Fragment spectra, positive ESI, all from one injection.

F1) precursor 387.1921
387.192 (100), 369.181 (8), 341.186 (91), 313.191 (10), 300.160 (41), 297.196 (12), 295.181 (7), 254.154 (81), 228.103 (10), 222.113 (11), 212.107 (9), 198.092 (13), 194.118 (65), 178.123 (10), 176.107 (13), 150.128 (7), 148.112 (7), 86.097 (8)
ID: C21H27N2O5+; most likely C21H26N2O5 as [M+H]+. No structure assigned. Likely class: Carboxylic acids and derivatives. Retention time: 4.7 min.
Peak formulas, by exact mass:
- 387.192: C21H27N2O5+ (precursor)
- 369.181: C21H25N2O4+ (loss of H2O)
- 341.186: C20H25N2O3+ (loss of CH2O2)
- 313.191: C19H25N2O2+ (loss of C2H2O3)
- 300.160: C18H22NO3+ (loss of C3H5NO2)
- 297.196: C19H25N2O+ (loss of C2H2O4)
- 295.181: C19H23N2O+ (loss of C2H4O4)
- 254.154: C17H20NO+
- 228.103: C14H14NO2+
- 222.113: C12H16NO3+
- 212.107: C14H14NO+
- 198.092: C13H12NO+
- 194.118: C11H16NO2+
- 178.123: C11H16NO+
- 176.107: C11H14NO+
- 150.128: C10H16N+
- 148.112: C10H14N+
- 86.097: C5H12N+

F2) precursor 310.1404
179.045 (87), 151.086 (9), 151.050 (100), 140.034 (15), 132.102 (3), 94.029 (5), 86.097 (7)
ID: C14H20N3O5+; most likely C14H19N3O5 as [M+H]+. No structure assigned. Likely class: Carboxylic acids and derivatives. Retention time: 4.7 min.
Structure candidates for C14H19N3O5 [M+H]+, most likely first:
- CC(C)CC(NC(=O)CNC(=O)c1ncccc1O)C(=O)O (in silico) (0.17)
- CC(C)CC(NC(=O)CNC(=O)c1cccc(=O)[nH]1)C(=O)O (in silico) (0.03)
- none of these (0.80)
Peak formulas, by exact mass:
- 179.045: C8H7N2O3+
- 151.086: C8H11N2O+
- 151.050: C7H7N2O2+
- 140.034: C6H6NO3+
- 94.029: C5H4NO+
- 86.097: C5H12N+

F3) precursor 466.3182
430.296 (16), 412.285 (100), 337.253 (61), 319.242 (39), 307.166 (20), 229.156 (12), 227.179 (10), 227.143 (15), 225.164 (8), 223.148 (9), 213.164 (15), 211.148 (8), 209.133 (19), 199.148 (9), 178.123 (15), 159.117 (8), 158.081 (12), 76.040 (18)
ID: Level 2: glycocholic acid | C26H43NO6 | [M+H]+ | CC(CCC(=O)NCC(=O)O)C1CCC2C3C(O)CC4CC(O)CCC4(C)C3CC(O)C12C. Belongs to Steroids and steroid derivatives. Retention time: 4.8 min.
Peak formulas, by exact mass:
- 430.296: C26H40NO4+ (loss of 2 H2O)
- 412.285: C26H38NO3+ (loss of 3 H2O)
- 337.253: C24H33O+
- 319.242: C24H31+
- 227.179: C17H23+
- 227.143: C16H19O+
- 225.164: C17H21+
- 223.148: C17H19+
- 213.164: C16H21+
- 211.148: C16H19+
- 209.133: C16H17+
- 199.148: C15H19+
- 159.117: C12H15+
- 158.081: C7H12NO3+
- 76.040: C2H6NO2+

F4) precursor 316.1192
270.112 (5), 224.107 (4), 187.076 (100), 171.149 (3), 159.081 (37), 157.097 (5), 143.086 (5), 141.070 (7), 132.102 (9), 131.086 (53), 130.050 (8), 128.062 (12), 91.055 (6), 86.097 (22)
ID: Ion formula C17H18NO5+; adduct and structure open. Likely class: Carboxylic acids and derivatives. Retention time: 4.8 min.
Peak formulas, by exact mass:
- 270.112: C16H16NO3+ (loss of CH2O2)
- 187.076: C12H11O2+
- 159.081: C11H11O+
- 143.086: C11H11+
- 141.070: C11H9+
- 131.086: C10H11+
- 130.050: C5H8NO3+
- 128.062: C10H8+•
- 91.055: C7H7+
- 86.097: C5H12N+

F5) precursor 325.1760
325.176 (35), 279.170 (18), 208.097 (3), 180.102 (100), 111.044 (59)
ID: Ion formula C16H25N2O5+; adduct and structure open. Likely class: Carboxylic acids and derivatives. Retention time: 4.8 min.
Peak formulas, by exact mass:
- 325.176: C16H25N2O5+ (precursor)
- 279.170: C15H23N2O3+ (loss of CH2O2)
- 180.102: C10H14NO2+
- 111.044: C6H7O2+

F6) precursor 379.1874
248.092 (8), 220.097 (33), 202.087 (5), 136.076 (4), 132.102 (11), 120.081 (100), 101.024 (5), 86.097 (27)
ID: C19H27N2O6+; most likely C19H26N2O6 as [M+H]+. No structure assigned. Likely class: Carboxylic acids and derivatives. Retention time: 4.9 min.
Peak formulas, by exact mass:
- 248.092: C13H14NO4+
- 220.097: C12H14NO3+
- 202.087: C12H12NO2+
- 136.076: C8H10NO+
- 132.102: C6H14NO2+
- 120.081: C8H10N+
- 101.024: C4H5O3+
- 86.097: C5H12N+

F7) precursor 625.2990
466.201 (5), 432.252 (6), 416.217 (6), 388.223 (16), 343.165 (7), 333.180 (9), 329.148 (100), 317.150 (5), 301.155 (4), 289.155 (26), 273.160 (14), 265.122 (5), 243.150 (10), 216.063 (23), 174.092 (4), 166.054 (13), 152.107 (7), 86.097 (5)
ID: No annotation. Retention time: 4.9 min.

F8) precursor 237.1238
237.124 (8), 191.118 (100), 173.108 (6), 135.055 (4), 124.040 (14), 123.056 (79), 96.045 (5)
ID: Ion formula C12H17N2O3+; adduct and structure open. Likely class: Carboxylic acids and derivatives. Retention time: 5.0 min.
Peak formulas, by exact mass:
- 237.124: C12H17N2O3+ (precursor)
- 191.118: C11H15N2O+ (loss of CH2O2)
- 173.108: C11H13N2+ (loss of CH2O2 + H2O)
- 124.040: C6H6NO2+
- 123.056: C6H7N2O+
- 96.045: C5H6NO+

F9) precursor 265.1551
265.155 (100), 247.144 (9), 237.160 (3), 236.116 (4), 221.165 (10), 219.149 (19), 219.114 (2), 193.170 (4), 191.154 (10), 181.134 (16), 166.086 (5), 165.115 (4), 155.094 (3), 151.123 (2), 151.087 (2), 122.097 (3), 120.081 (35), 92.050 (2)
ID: Ion formula C14H21N2O3+; adduct and structure open. Retention time: 5.0 min.
Peak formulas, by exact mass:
- 265.155: C14H21N2O3+ (precursor)
- 247.144: C14H19N2O2+ (loss of H2O)
- 237.160: C13H21N2O2+ (loss of CO)
- 236.116: C12H16N2O3+•
- 221.165: C13H21N2O+ (loss of CO2)
- 219.149: C13H19N2O+ (loss of CH2O2)
- 219.114: C12H15N2O2+ (loss of C2H6O)
- 193.170: C12H21N2+ (loss of C2O3)
- 191.154: C12H19N2+ (loss of C2H2O3)
- 181.134: C10H17N2O+ (loss of C4H4O2)
- 166.086: C9H12NO2+ (loss of C5H9NO)
- 165.115: C10H15NO+•
- 151.123: C9H15N2+
- 151.087: C8H11N2O+
- 122.097: C8H12N+
- 120.081: C8H10N+
- 92.050: C6H6N+

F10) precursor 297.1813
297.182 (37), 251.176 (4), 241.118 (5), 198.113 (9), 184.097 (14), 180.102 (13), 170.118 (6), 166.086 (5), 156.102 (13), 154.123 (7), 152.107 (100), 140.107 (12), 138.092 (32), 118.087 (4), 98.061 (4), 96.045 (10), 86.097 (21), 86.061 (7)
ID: Ion formula C15H25N2O4+; adduct and structure open. Retention time: 5.0 min.
Peak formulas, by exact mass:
- 297.182: C15H25N2O4+ (precursor)
- 241.118: C11H17N2O4+ (loss of C4H8)
- 198.113: C10H16NO3+ (loss of C5H9NO)
- 184.097: C9H14NO3+
- 180.102: C10H14NO2+
- 170.118: C9H16NO2+
- 166.086: C9H12NO2+
- 156.102: C8H14NO2+
- 154.123: C9H16NO+
- 152.107: C9H14NO+
- 140.107: C8H14NO+
- 138.092: C8H12NO+
- 118.087: C5H12NO2+
- 98.061: C5H8NO+
- 96.045: C5H6NO+
- 86.097: C5H12N+
- 86.061: C4H8NO+

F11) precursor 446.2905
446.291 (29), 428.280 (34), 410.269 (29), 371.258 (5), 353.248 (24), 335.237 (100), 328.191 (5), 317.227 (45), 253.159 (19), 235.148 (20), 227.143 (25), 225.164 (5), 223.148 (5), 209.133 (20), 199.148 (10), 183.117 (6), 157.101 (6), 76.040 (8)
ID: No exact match. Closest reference: glycocholic acid, CC(CCC(=O)NCC(=O)O)C1CCC2C3C(O)CC4CC(O)CCC4(C)C3CC(O)C12C ([M+H-H2O]+ 448.3057), shifted by -2.0157 (-H2). That gives C26H40NO5+. The scaffold is a hypothesis. Retention time: 5.1 min.
Peak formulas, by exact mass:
- 446.291: C26H40NO5+ (precursor)
- 428.280: C26H38NO4+ (loss of H2O)
- 410.269: C26H36NO3+ (loss of 2 H2O)
- 353.248: C24H33O2+ (loss of C2H7NO3)
- 335.237: C24H31O+
- 317.227: C24H29+
- 235.148: C18H19+
- 227.143: C16H19O+
- 225.164: C17H21+
- 223.148: C17H19+
- 209.133: C16H17+
- 199.148: C15H19+
- 183.117: C14H15+
- 157.101: C12H13+
- 76.040: C2H6NO2+

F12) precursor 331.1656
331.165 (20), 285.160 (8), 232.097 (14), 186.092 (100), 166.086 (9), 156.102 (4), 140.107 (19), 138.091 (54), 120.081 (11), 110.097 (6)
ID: Ion formula C18H23N2O4+; adduct and structure open. Likely class: Carboxylic acids and derivatives. Retention time: 5.1 min.
Peak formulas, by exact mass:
- 331.165: C18H23N2O4+ (precursor)
- 285.160: C17H21N2O2+ (loss of CH2O2)
- 232.097: C13H14NO3+ (loss of C5H9NO)
- 186.092: C12H12NO+
- 166.086: C9H12NO2+
- 140.107: C8H14NO+
- 138.091: C8H12NO+
- 120.081: C8H10N+
- 110.097: C7H12N+

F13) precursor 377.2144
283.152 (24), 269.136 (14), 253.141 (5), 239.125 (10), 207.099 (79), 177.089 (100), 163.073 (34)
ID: [M+H]+ of C14H28N6O6; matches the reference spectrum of COCN(CO)c1nc(N(COC)COC)nc(N(COC)COC)n1. Retention time: 5.1 min.
Peak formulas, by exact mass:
- 283.152: C11H19N6O3+ (loss of C3H10O3)
- 253.141: C9H21N2O6+
- 239.125: C8H19N2O6+
- 207.099: C8H11N6O+
- 177.089: C7H9N6+
- 163.073: C6H7N6+

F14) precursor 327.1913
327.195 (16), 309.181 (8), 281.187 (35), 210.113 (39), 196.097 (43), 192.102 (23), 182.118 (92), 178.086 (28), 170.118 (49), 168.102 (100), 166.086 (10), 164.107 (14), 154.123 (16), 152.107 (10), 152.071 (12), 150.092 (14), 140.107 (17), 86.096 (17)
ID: C16H27N2O5+; most likely C16H26N2O5 as [M+H]+. No structure assigned. Retention time: 5.1 min.
Peak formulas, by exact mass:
- 327.195: C16H27N2O5+ (precursor)
- 309.181: C16H25N2O4+ (loss of H2O)
- 281.187: C15H25N2O3+ (loss of CH2O2)
- 210.113: C11H16NO3+
- 196.097: C10H14NO3+
- 192.102: C11H14NO2+
- 182.118: C10H16NO2+
- 178.086: C10H12NO2+
- 170.118: C9H16NO2+
- 168.102: C9H14NO2+
- 166.086: C9H12NO2+
- 164.107: C10H14NO+
- 154.123: C9H16NO+
- 152.107: C9H14NO+
- 152.071: C8H10NO2+
- 150.092: C9H12NO+
- 140.107: C8H14NO+
- 86.096: C5H12N+

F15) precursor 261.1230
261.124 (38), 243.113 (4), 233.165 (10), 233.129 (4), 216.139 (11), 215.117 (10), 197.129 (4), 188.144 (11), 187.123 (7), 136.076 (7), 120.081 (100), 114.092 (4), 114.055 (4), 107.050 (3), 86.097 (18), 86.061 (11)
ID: Ion formula C14H17N2O3+; adduct and structure open. Likely class: Carboxylic acids and derivatives. Retention time: 5.1 min.
Peak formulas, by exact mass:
- 261.124: C14H17N2O3+ (precursor)
- 215.117: C13H15N2O+ (loss of CH2O2)
- 187.123: C12H15N2+ (loss of C2H2O3)
- 136.076: C8H10NO+
- 120.081: C8H10N+
- 86.097: C5H12N+
- 86.061: C4H8NO+

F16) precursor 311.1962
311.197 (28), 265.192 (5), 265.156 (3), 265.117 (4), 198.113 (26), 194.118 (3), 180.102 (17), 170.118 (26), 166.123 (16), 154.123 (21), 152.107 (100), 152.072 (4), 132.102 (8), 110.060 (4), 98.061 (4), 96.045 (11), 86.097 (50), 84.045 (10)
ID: Ion formula C16H27N2O4+; adduct and structure open. Likely class: Carboxylic acids and derivatives. Retention time: 5.1 min.
Peak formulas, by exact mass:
- 311.197: C16H27N2O4+ (precursor)
- 265.192: C15H25N2O2+ (loss of CH2O2)
- 198.113: C10H16NO3+
- 180.102: C10H14NO2+
- 170.118: C9H16NO2+
- 166.123: C10H16NO+
- 154.123: C9H16NO+
- 152.107: C9H14NO+
- 152.072: C8H10NO2+
- 132.102: C6H14NO2+
- 98.061: C5H8NO+
- 96.045: C5H6NO+
- 86.097: C5H12N+
- 84.045: C4H6NO+

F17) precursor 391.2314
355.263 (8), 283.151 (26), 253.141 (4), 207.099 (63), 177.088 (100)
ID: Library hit: Hexa(methoxymethyl)melamine; C15H30N6O6; [M+H]+; n1c(N(COC)COC)nc(N(COC)COC)nc1N(COC)COC. Belongs to Organic nitrogen compounds > Organonitrogen compounds. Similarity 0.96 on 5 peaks. Retention time: 5.1 min.
Peak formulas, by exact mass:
- 253.141: C9H21N2O6+
- 207.099: C8H11N6O+
- 177.088: C7H9N6+

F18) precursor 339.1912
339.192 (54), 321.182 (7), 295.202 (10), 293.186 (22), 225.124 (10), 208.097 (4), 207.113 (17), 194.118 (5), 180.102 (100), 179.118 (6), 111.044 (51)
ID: Ion formula C17H27N2O5+; adduct and structure open. Likely class: Carboxylic acids and derivatives. Retention time: 5.2 min.
Peak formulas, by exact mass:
- 339.192: C17H27N2O5+ (precursor)
- 321.182: C17H25N2O4+ (loss of H2O)
- 295.202: C16H27N2O3+ (loss of CO2)
- 293.186: C16H25N2O3+ (loss of CH2O2)
- 225.124: C11H17N2O3+
- 208.097: C11H14NO3+
- 207.113: C11H15N2O2+
- 194.118: C11H16NO2+
- 180.102: C10H14NO2+
- 179.118: C10H15N2O+
- 111.044: C6H7O2+

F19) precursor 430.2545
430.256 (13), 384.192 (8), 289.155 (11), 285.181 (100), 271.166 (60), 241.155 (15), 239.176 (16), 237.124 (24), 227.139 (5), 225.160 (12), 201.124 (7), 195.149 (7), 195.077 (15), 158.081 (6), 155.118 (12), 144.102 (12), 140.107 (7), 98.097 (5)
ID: C20H36N3O7+; most likely C20H35N3O7 as [M+H]+. No structure assigned. Likely class: Carboxylic acids and derivatives. Retention time: 5.3 min.
Peak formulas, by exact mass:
- 430.256: C20H36N3O7+ (precursor)
- 285.181: C14H25N2O4+
- 271.166: C13H23N2O4+
- 241.155: C12H21N2O3+
- 239.176: C13H23N2O2+
- 237.124: C12H17N2O3+
- 227.139: C11H19N2O3+
- 225.160: C12H21N2O2+
- 201.124: C9H17N2O3+
- 195.149: C11H19N2O+
- 195.077: C9H11N2O3+
- 158.081: C7H12NO3+
- 155.118: C8H15N2O+
- 144.102: C7H14NO2+
- 140.107: C8H14NO+
- 98.097: C6H12N+

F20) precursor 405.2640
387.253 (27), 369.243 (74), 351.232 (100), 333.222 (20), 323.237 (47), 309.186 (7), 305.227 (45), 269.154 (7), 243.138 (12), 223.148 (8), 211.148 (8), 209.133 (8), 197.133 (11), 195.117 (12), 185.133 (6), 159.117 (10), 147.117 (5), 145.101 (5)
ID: Neutral formula C24H36O5 ([M+H]+); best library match 3a-7,12-diketo-cholanic-acid, SMILES CC(CCC(=O)O)C1CCC2C3C(=O)CC4CC(O)CCC4(C)C3CC(=O)C12C. Belongs to Lipids and lipid-like molecules / Steroids and steroid derivatives. Retention time: 5.3 min.
Peak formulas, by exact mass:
- 387.253: C24H35O4+ (loss of H2O)
- 369.243: C24H33O3+ (loss of 2 H2O)
- 351.232: C24H31O2+ (loss of 3 H2O)
- 333.222: C24H29O+ (loss of H8O4)
- 323.237: C23H31O+ (loss of CH6O4)
- 309.186: C21H25O2+ (loss of C3H12O3)
- 305.227: C23H29+
- 243.138: C16H19O2+
- 211.148: C16H19+
- 209.133: C16H17+
- 197.133: C15H17+
- 195.117: C15H15+
- 185.133: C14H17+
- 159.117: C12H15+
- 147.117: C11H15+
- 145.101: C11H13+

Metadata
Organism: Alteromonas
Instrument: Q Exactive
Preparation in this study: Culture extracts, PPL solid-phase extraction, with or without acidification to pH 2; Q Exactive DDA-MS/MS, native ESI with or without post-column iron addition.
Medium: iron-supplemented medium
Extract: PPL SPE, not acidified
Genotype: wild type
Data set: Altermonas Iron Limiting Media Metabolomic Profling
